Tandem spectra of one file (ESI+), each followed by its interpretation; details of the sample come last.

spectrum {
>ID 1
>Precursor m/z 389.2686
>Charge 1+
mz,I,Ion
353.2477,999,C24H33O2+ (loss of 2 H2O)
179.1068,609,C11H15O2+
329.2476,585,
371.2581,523,C24H35O3+ (loss of H2O)
159.1169,327,C12H15+
335.2371,318,C24H31O+ (loss of 3 H2O)
389.2694,310,precursor
283.2419,309,C21H31+ (loss of C3H6O4)
133.1013,288,C10H13+
167.1068,252,C10H15O2+
147.1169,245,C11H15+
95.0860,232,C7H11+
161.1326,229,C12H17+
107.0860,228,C8H11+
301.2524,228,
173.1326,226,C13H17+
121.1015,224,C9H13+
255.2108,218,C19H27+ (loss of C5H10O4)
119.0858,215,C9H11+
145.1013,206,C11H13+
311.2365,190,C22H31O+ (loss of C2H6O3)
293.2259,184,C22H29+ (loss of C2H8O4)
109.1016,183,C8H13+
253.1951,181,C19H25+ (loss of C5H12O4)
135.1169,180,C10H15+
81.0705,178,
93.0704,177,C7H9+
201.1639,171,C15H21+ (loss of C9H16O4)
}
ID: Level 3: related to the [M+H-H2O]+ ion of a known compound, CC(C(O)CC(=O)O)C1CCC2C3C(O)CC4CC(O)CCC4(C)C3CCC12C, with -H2 (-2.0157 Da). That gives C24H37O4+. The scaffold is a hypothesis. Retention 3.2 min.

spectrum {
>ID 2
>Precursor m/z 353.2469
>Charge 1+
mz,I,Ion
353.2478,999,precursor
335.2373,341,C24H31O+ (loss of H2O)
211.1483,184,C16H19+ (loss of C8H14O2)
157.1013,121,C12H13+ (loss of C12H20O2)
159.1169,109,C12H15+ (loss of C12H18O2)
95.0861,91,C7H11+
252.1872,88,C19H24+•
317.2270,85,C24H29+ (loss of 2 H2O)
197.1327,77,C15H17+ (loss of C9H16O2)
145.1013,77,C11H13+
81.0705,70,C6H9+
293.2265,69,C22H29+ (loss of C2H4O2)
269.1900,69,C19H25O+ (loss of C5H8O)
225.1640,64,C17H21+ (loss of C7H12O2)
253.1591,59,C18H21O+ (loss of C6H12O)
143.0856,59,C11H11+
169.1013,58,C13H13+ (loss of C11H20O2)
93.0704,58,C7H9+
185.1326,58,C14H17+ (loss of C10H16O2)
107.0860,58,C8H11+
271.1694,56,C18H23O2+ (loss of C6H10)
105.0703,56,C8H9+
199.1484,56,C15H19+ (loss of C9H14O2)
131.0857,55,C10H11+
147.1169,53,C11H15+
171.1169,53,C13H15+ (loss of C11H18O2)
121.1014,52,C9H13+
183.1171,52,C14H15+ (loss of C10H18O2)
}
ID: The ion is C24H33O2+. Likely class: Steroids and steroid derivatives. Retention 3.2 min.

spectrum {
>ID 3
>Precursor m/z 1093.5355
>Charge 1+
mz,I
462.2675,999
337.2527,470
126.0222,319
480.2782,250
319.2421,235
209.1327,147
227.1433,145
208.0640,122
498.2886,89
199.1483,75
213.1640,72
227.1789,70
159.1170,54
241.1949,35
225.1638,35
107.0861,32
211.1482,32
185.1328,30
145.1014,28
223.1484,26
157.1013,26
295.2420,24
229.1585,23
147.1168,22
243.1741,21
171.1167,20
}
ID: Unknown. Retention 2.9 min.

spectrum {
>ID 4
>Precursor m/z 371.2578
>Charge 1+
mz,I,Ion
353.2475,999,C24H33O2+ (loss of H2O)
371.2581,713,precursor
335.2369,277,C24H31O+ (loss of 2 H2O)
211.1481,261,C16H19+ (loss of C8H16O3)
159.1168,221,C12H15+
253.1951,177,C19H25+ (loss of C5H10O3)
167.1066,170,C10H15O2+
95.0860,165,C7H11+
147.1168,157,C11H15+
145.1012,154,C11H13+
107.0859,152,C8H11+
270.1977,144,C19H26O+•
157.1012,138,C12H13+
93.0704,136,C7H9+
341.2473,129,C23H33O2+ (loss of CH2O)
185.1325,118,C14H17+ (loss of C10H18O3)
81.0704,112,C6H9+
119.0858,112,C9H11+
133.1013,110,C10H13+
161.1324,110,C12H17+
271.2056,102,C19H27O+ (loss of C5H8O2)
197.1324,102,C15H17+ (loss of C9H18O3)
131.0856,101,C10H11+
252.1871,101,C19H24+•
173.1325,97,C13H17+ (loss of C11H18O3)
199.1481,96,C15H19+ (loss of C9H16O3)
121.1013,95,C9H13+
201.1638,90,C15H21+ (loss of C9H14O3)
}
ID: The ion is C24H35O3+. Likely class: Steroids and steroid derivatives. Retention 3.0 min.

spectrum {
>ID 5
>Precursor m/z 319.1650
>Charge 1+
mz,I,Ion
166.0862,999,C9H12NO2+ (loss of C8H11NO2)
148.0756,994,C9H10NO+ (loss of C8H13NO3)
194.0811,608,C10H12NO3+ (loss of C7H11NO)
273.1595,263,C16H21N2O2+ (loss of CH2O2)
301.1544,146,C17H21N2O3+ (loss of H2O)
124.0758,57,C7H10NO+ (loss of C10H13NO3)
176.0705,47,C10H10NO2+ (loss of C7H13NO2)
231.1491,32,
149.0835,32,
319.1644,30,precursor
132.0807,27,
291.1700,27,
178.0861,26,
106.0653,26,
259.1439,24,
136.0756,24,
134.0599,23,
}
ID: The ion is C17H23N2O4+. Retention 3.0 min.

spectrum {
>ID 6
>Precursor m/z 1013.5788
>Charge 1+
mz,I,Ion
462.2674,999,C26H40NO4S+
337.2525,464,
126.0222,309,C2H8NO3S+
319.2422,244,
480.2783,223,
209.1326,143,
227.1433,137,C16H19O+
208.0639,107,C7H14NO4S+
199.1482,78,C15H19+
213.1640,69,C16H21+
227.1786,59,
498.2881,52,
159.1169,50,C12H15+
241.1950,43,C18H25+
211.1478,40,
225.1639,29,
223.1484,29,
107.0860,28,
147.1167,26,
185.1326,26,
295.2422,25,
145.1017,25,
133.1012,25,
95.0860,23,
85.0654,23,
171.1163,23,
229.1584,22,
121.1014,21,
}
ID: The ion is C52H89N2O13S2+. This ion alone may not settle the call. Retention 2.9 min.

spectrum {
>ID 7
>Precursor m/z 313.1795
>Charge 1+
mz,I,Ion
267.1743,999,C19H23O+ (loss of CH2O2)
211.1118,392,C15H15O+ (loss of C5H10O2)
209.1325,108,C16H17+ (loss of C4H8O3)
173.0961,94,C12H13O+ (loss of C8H12O2)
313.1806,92,precursor
249.1637,91,C19H21+ (loss of CH2O2 + H2O)
187.1118,75,C13H15O+ (loss of C7H10O2)
225.1273,52,C16H17O+ (loss of C4H8O2)
197.0961,43,C14H13O+ (loss of C6H12O2)
95.0860,39,
199.1118,28,
185.0961,26,
81.0705,26,
181.1011,23,
207.1170,23,
169.1011,22,
167.0856,21,
}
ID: The ion is C20H25O3+. Retention 3.2 min.

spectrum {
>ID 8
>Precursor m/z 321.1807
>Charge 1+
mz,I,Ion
168.1019,999,C9H14NO2+ (loss of C8H11NO2)
150.0914,746,C9H12NO+ (loss of C8H13NO3)
178.0862,600,C10H12NO2+ (loss of C7H13NO2)
108.0811,535,C7H10N+
126.0915,403,C7H12NO+ (loss of C10H13NO3)
275.1752,377,C16H23N2O2+ (loss of CH2O2)
303.1700,332,C17H23N2O3+ (loss of H2O)
196.0969,286,C10H14NO3+ (loss of C7H11NO)
83.0861,171,C6H11+
136.0757,160,C8H10NO+ (loss of C9H15NO3)
321.1804,107,precursor
293.1857,87,C16H25N2O3+ (loss of CO)
55.0550,66,C4H7+
233.1648,66,C14H21N2O+ (loss of C3H4O3)
261.1599,43,C15H21N2O2+ (loss of C2H4O2)
134.0964,40,C9H12N+ (loss of C8H13NO4)
285.1594,38,
}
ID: C17H25N2O4+; most likely C17H24N2O4 as [M+H]+. No structure assigned. Retention 3.1 min.

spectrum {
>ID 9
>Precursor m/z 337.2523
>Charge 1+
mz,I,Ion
337.2524,999,precursor
209.1326,924,C16H17+ (loss of C8H16O)
319.2422,527,C24H31+ (loss of H2O)
227.1431,404,C16H19O+ (loss of C8H14)
183.1169,77,C14H15+ (loss of C10H18O)
95.0860,71,C7H11+
85.0654,68,C5H9O+
81.0705,66,C6H9+
223.1482,65,C17H19+ (loss of C7H14O)
255.1745,62,C18H23O+ (loss of C6H10)
211.1481,61,C16H19+ (loss of C8H14O)
171.1167,57,C13H15+ (loss of C11H18O)
237.1643,55,C18H21+ (loss of C6H12O)
293.2263,55,C22H29+ (loss of C2H4O)
273.1853,55,
159.1169,51,C12H15+ (loss of C12H18O)
199.1484,51,C15H19+ (loss of C9H14O)
124.0759,49,
109.1015,49,C8H13+
107.0859,46,C8H11+
123.1170,46,C9H15+
157.1013,44,C12H13+ (loss of C12H20O)
319.1911,42,
119.0858,42,C9H11+
121.1014,42,C9H13+
145.1014,42,C11H13+ (loss of C13H20O)
225.1640,42,C17H21+ (loss of C7H12O)
185.1324,38,C14H17+ (loss of C10H16O)
}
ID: Tentative composition C24H33O+. Possibly formed in the source. May be an in-source fragment of scan 3. Retention 3.0 min.

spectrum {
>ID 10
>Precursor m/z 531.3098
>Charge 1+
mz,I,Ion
335.2369,999,
478.2623,763,C26H40NO5S+ (loss of 2 H2O + NH3)
460.2517,510,C26H38NO4S+ (loss of H9NO3)
126.0221,393,C2H8NO3S+
317.2263,288,
227.1430,206,C16H19O+
208.0638,197,C7H14NO4S+
253.1585,189,
235.1481,173,
353.2474,130,
514.2831,114,C26H44NO7S+ (loss of NH3)
496.2729,104,C26H42NO6S+ (loss of H2O + NH3)
209.1326,97,
199.1481,86,C15H19+
378.1731,70,
225.1635,60,C17H21+
229.1586,51,C16H21O+
183.1168,46,C14H15+
211.1482,43,C16H19+
261.1636,41,
243.1742,40,C17H23O+
157.1013,40,C12H13+
197.1323,35,
352.1578,35,
223.1484,34,
185.1324,34,
121.1015,33,
95.0859,31,
}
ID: C26H47N2O7S+; most likely C26H43NO7S as [M+NH4]+. No structure assigned. Likely class: Steroids and steroid derivatives. Retention 2.8 min.
Ranked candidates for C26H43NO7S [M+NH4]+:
7-oxo-taurodeoxycholate, CC(CCC(=O)NCCS(=O)(=O)O)C1CCC2C3C(=O)CC4CC(O)CCC4(C)C3CC(O)C12C: 0.44
none of these: 0.56

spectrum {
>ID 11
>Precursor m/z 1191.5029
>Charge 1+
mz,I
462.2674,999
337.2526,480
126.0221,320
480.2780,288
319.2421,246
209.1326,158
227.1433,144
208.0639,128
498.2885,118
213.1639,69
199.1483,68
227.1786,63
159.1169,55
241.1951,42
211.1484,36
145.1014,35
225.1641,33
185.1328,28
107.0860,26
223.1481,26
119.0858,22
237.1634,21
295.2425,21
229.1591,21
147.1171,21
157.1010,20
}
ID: Not annotated. Retention 2.9 min.

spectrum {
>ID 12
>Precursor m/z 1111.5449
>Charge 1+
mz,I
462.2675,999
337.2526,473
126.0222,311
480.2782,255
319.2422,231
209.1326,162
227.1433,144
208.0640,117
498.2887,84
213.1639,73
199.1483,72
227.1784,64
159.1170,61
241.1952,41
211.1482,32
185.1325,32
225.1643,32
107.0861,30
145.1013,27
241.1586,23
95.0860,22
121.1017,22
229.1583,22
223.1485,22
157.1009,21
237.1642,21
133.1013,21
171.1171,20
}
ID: No annotation. Retention 2.9 min.

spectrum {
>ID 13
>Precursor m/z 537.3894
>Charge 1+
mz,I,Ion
84.0814,999,C5H10N+
129.1024,715,C6H13N2O+
537.3901,623,precursor
130.0864,529,C6H12NO2+
147.1128,428,C6H15N2O2+
501.3689,215,C30H49N2O4+ (loss of 2 H2O)
519.3795,117,C30H51N2O5+ (loss of H2O)
337.2526,60,
483.3596,51,C30H47N2O3+ (loss of 3 H2O)
159.1169,45,C12H15+
161.1325,43,C12H17+
319.2421,39,
85.0653,32,
199.1482,30,
175.1118,26,
81.0706,26,
101.1077,26,
95.0860,25,
128.0709,24,
213.1636,23,
211.1477,21,
86.0970,21,
173.1325,20,
}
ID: C30H53N2O6+; most likely C30H52N2O6 as [M+H]+. No structure assigned. Likely class: Steroids and steroid derivatives. Retention 3.1 min.
Ranked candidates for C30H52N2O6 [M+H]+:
Lys-bMCA, CC(CCC(=O)NC(CCCCN)C(=O)O)C1CCC2C3C(O)C(O)C4CC(O)CCC4(C)C3CCC12C (in silico): 0.07
Lys-CA, CC(CCC(=O)NC(CCCCN)C(=O)O)C1CCC2C3C(O)CC4CC(O)CCC4(C)C3CC(O)C12C: 0.05
none of these: 0.88

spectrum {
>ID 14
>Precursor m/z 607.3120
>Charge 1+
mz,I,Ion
359.1602,999,C19H23N2O5+
358.1525,158,C19H22N2O5+•
482.2287,157,C26H32N3O6+ (loss of C7H11NO)
331.1653,120,C18H23N2O4+
464.2182,107,C26H30N3O5+ (loss of C7H13NO2)
343.1654,57,C19H23N2O4+
483.2365,53,
465.2262,46,
86.0970,45,C5H12N+
299.1388,40,C17H19N2O3+
330.1573,39,
348.2073,33,
346.1912,33,
589.3023,33,
344.1732,27,
180.1020,24,
271.1440,23,
406.2121,23,
301.1544,22,
152.0708,21,
}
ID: C33H43N4O7+; most likely C33H42N4O7 as [M+H]+. No structure assigned. Likely class: Tetrapyrroles and derivatives. Retention 3.1 min.

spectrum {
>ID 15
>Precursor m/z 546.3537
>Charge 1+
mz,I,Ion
156.0769,999,C6H10N3O2+
110.0716,888,C5H8N3+
546.3542,469,precursor
528.3439,47,C30H46N3O5+ (loss of H2O)
86.0970,38,
510.3329,36,
70.0659,30,
95.0609,30,
}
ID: C30H48N3O6+; most likely C30H47N3O6 as [M+H]+. No structure assigned. Likely class: Steroids and steroid derivatives. Retention 3.1 min.
Ranked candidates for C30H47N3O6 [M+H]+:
His-CA, CC(CCC(=O)NC(Cc1cnc[nH]1)C(=O)O)C1CCC2C3C(O)CC4CC(O)CCC4(C)C3CC(O)C12C: 0.14
His-bMCA, CC(CCC(=O)NC(Cc1cnc[nH]1)C(=O)O)C1CCC2C3C(O)C(O)C4CC(O)CCC4(C)C3CCC12C (in silico): 0.08
none of these: 0.78

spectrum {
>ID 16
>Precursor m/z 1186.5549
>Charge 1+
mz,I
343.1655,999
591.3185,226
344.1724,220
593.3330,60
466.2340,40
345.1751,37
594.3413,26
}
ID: Not annotated. Retention 3.2 min.

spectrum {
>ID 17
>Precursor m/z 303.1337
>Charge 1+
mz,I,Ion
257.1281,999,C15H17N2O2+ (loss of CH2O2)
229.1334,194,C14H17N2O+ (loss of C2H2O3)
180.1017,192,C10H14NO2+ (loss of C6H5NO2)
303.1339,177,precursor
285.1229,139,C16H17N2O3+ (loss of H2O)
124.0758,50,C7H10NO+ (loss of C9H9NO3)
259.1436,39,
243.1128,32,
214.1236,24,
212.1068,24,
138.0912,22,
}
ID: C16H19N2O4+; most likely C16H18N2O4 as [M+H]+. No structure assigned. Retention 2.9 min.
Ranked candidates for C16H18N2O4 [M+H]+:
C=CC1=C(C)C(=CC2=C(C)C(CCC(=O)O)C(=O)N2)NC1=O: 0.17
none of these: 0.83

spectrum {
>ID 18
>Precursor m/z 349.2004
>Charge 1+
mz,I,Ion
331.1902,999,C20H27O4+ (loss of H2O)
349.2008,695,precursor
147.0804,421,C10H11O+
224.0917,365,
313.1797,296,C20H25O3+ (loss of 2 H2O)
267.1741,264,C19H23O+ (loss of CH6O4)
285.1847,178,C19H25O2+ (loss of CH2O2 + H2O)
107.0858,125,C8H11+
303.1952,90,C19H27O3+ (loss of CH2O2)
211.1117,80,
180.1019,80,
161.0961,57,C11H13O+ (loss of C9H16O4)
199.1118,56,C14H15O+ (loss of C6H14O4)
173.0961,55,C12H13O+ (loss of C8H16O4)
164.0706,49,
225.1632,45,C17H21+ (loss of C3H8O5)
133.1012,44,C10H13+
225.1278,42,
239.1791,40,C18H23+ (loss of C2H6O5)
187.1118,38,
95.0860,37,
162.0912,36,
289.1791,33,
185.0962,33,
145.1012,32,
227.1429,29,
257.1895,28,
249.1641,28,
}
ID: C20H29O5+; most likely C20H28O5 as [M+H]+. No structure assigned. Retention 3.0 min.

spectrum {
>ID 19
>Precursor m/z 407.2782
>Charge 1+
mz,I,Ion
389.2682,999,C24H37O4+ (loss of H2O)
179.1068,945,C11H15O2+
353.2477,944,C24H33O2+ (loss of 3 H2O)
371.2581,594,C24H35O3+ (loss of 2 H2O)
167.1068,520,C10H15O2+
159.1169,470,C12H15+
133.1013,413,C10H13+
201.1640,377,C15H21+
169.0862,312,C9H13O3+
255.2108,301,C19H27+ (loss of C5H12O5)
105.0704,300,C8H9+
311.2367,298,C22H31O+ (loss of C2H8O4)
157.1013,290,C12H13+
283.2421,274,C21H31+ (loss of C3H8O5)
107.0860,268,C8H11+
253.1953,242,
173.1326,240,C13H17+
145.1013,231,C11H13+
119.0858,223,C9H11+
329.2477,221,C22H33O2+ (loss of C2H6O3)
81.0705,221,C6H9+
161.1326,215,C12H17+
121.1014,212,C9H13+
335.2371,210,C24H31O+ (loss of H8O4)
147.1169,207,C11H15+
95.0861,204,C7H11+
271.2054,190,C19H27O+ (loss of C5H12O4)
293.2264,189,C22H29+ (loss of C2H10O5)
}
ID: Tentative composition C24H39O5+. Retention 3.3 min.

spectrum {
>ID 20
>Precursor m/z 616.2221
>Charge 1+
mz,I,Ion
148.0039,999,
411.2507,921,C24H36NaO4+
536.2654,747,C26H43NNaO7S+ (loss of SO3)
393.2401,717,
518.2549,185,C26H41NNaO6S+ (loss of H2O4S)
375.2293,96,
500.2441,90,
86.0970,55,C5H12N+
482.2329,54,
70.0658,22,
72.0815,21,
}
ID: C26H43NNaO10S2+; most likely C26H43NO10S2 as [M+Na]+. No structure assigned. Likely class: Steroids and steroid derivatives. Retention 2.8 min.
Ranked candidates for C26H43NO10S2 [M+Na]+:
CC(CCC(=O)NCCS(=O)(=O)O)C1CCC2C3C(=O)CC4CC(OS(=O)(=O)O)CCC4(C)C3CC(O)C12C (in silico): 0.07
CC(CCC(=O)NCCS(=O)(=O)O)C1CCC2C3C(OS(=O)(=O)O)CC4CC(=O)CCC4(C)C3CC(O)C12C (in silico): 0.04
none of these: 0.89

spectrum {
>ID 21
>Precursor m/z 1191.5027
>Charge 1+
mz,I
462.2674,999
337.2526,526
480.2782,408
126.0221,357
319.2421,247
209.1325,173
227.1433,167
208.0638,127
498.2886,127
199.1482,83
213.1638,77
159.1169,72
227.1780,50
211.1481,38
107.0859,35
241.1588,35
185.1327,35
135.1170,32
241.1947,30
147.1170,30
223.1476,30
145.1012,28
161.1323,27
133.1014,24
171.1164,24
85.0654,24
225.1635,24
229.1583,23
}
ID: Unknown. Retention 3.0 min.

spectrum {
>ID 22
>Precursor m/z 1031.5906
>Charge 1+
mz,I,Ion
126.0221,999,C2H8NO3S+
462.2673,674,C26H40NO4S+
480.2780,601,
337.2526,427,
319.2419,185,
355.2632,126,C24H35O2+
161.1327,116,C12H17+
208.0639,107,C7H14NO4S+
159.1167,100,C12H15+
498.2886,90,
199.1479,77,C15H19+
147.1168,61,C11H15+
227.1435,58,C16H19O+
209.1324,56,
213.1637,52,C16H21+
173.1322,49,C13H17+
175.1481,37,
241.1585,37,
185.1327,36,
145.1013,35,
225.1644,35,
227.1782,34,
211.1485,33,
223.1482,31,
309.2570,31,
133.1017,28,
121.1014,27,
108.0116,27,
}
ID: The ion is C52H91N2O14S2+. Likely class: Steroids and steroid derivatives. Retention 3.1 min.
Ranked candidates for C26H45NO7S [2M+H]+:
taurohyocholic acid, CC(CCC(=O)NCCS(=O)(=O)O)C1CCC2C3C(O)C(O)C4CC(O)CCC4(C)C3CCC12C: 0.30
none of these: 0.70

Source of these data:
Species: Mus musculus
MS platform: Q Exactive
Run details: material: feces; genotype: ApoE knockout; treatment: no spike-in
Project: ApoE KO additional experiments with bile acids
Keywords: Fecal, Mice, Bile acids
